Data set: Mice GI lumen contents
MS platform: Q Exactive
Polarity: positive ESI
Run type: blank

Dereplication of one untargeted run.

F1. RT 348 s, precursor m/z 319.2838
71.086: 100 <C5H11+> | 57.070: 91 <C4H9+> | 277.216: 55 | 89.060: 44 | 85.101: 39 <C6H13+> | 143.107: 32 <C8H15O2+> | 69.070: 26 <C5H9+> | 83.086: 24 <C6H11+> | 109.101: 21 <C8H13+> | 151.096: 20 <C6H15O4+> | 95.086: 17 <C7H11+> | 59.050: 15 <C3H7O+> | 123.081: 15 <C8H11O+> | 303.232: 14 | 97.101: 14 <C7H13+> | 119.086: 14 <C9H11+> | 123.117: 11 | 81.070: 11 <C6H9+> | 133.101: 11 <C10H13+> | 121.101: 11 | 67.055: 10 <C5H7+> | 135.117: 10 <C10H15+> | 175.149: 9 <C13H19+> | 159.117: 9 | 133.086: 9 | 261.184: 9 | 93.070: 8 <C7H9+> | 149.132: 8 <C11H17+> | 145.101: 8 | 55.055: 8 <C4H7+> | 285.220: 7 | 90.977: 7 | 278.219: 7 | 137.132: 6 <C10H17+> | 161.132: 6 <C12H17+> | 173.133: 6
Likely formula C18H38O4 ([M+H]+, ion C18H39O4+).

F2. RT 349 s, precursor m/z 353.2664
353.266: 100 <precursor> | 57.070: 59 <C4H9+> | 123.080: 48 <C8H11O+> | 95.085: 46 <C7H11+> | 69.070: 37 <C5H9+> | 109.101: 37 <C8H13+> | 149.023: 33 | 81.070: 32 <C6H9+> | 71.086: 32 <C5H11+> | 73.040: 31 | 83.086: 30 <C6H11+> | 123.117: 28 | 74.097: 28 | 97.065: 27 <C6H9O+> | 121.101: 24 | 97.101: 19 <C7H13+> | 111.117: 17 <C8H15+> | 135.117: 17 <C10H15+> | 149.132: 16 <C11H17+> | 67.054: 15 <C5H7+> | 87.044: 14 <C4H7O2+> | 89.060: 13 | 57.034: 13 <C3H5O+> | 107.085: 12 <C8H11+> | 85.101: 12 <C6H13+> | 85.065: 12 <C5H9O+> | 55.055: 12 <C4H7+> | 125.096: 11 <C8H13O+> | 61.011: 11 | 95.016: 11 | 71.049: 10 <C4H7O+> | 137.133: 10 <C10H17+> | 293.189: 10 | 119.086: 10 <C9H11+> | 319.263: 10 | 131.070: 9 <C6H11O3+>
Composition C19H38NaO4+; not identified further. Another ion of the same compound would help confirm this.

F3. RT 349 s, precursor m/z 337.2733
337.273: 100 <precursor> | 109.101: 45 <C8H13+> | 95.085: 33 <C7H11+> | 57.070: 31 <C4H9+> | 89.060: 29 | 151.096: 29 | 83.086: 26 <C6H11+> | 123.117: 26 | 69.070: 24 <C5H9+> | 85.101: 22 <C6H13+> | 71.086: 22 <C5H11+> | 121.101: 21 | 149.132: 18 <C11H17+> | 81.070: 15 <C6H9+> | 137.133: 15 <C10H17+> | 135.117: 13 <C10H15+> | 97.101: 13 <C7H13+> | 109.065: 11 <C7H9O+> | 107.085: 11 <C8H11+> | 111.117: 9 <C8H15+> | 85.065: 9 <C5H9O+> | 151.112: 8 <C10H15O+> | 151.148: 8 <C11H19+> | 203.180: 8 <C15H23+> | 163.148: 8 <C12H19+> | 67.055: 8 <C5H7+> | 85.028: 7 <C4H5O2+> | 133.101: 7 <C10H13+> | 55.055: 7 <C4H7+> | 93.070: 7 <C7H9+> | 137.096: 6 <C9H13O+> | 119.086: 6 <C9H11+> | 111.080: 6 <C7H11O+> | 319.262: 6 <C21H35O2+> | 233.226: 6 <C17H29+> | 139.112: 5 <C9H15O+>
Composition C21H37O3+; not identified further.
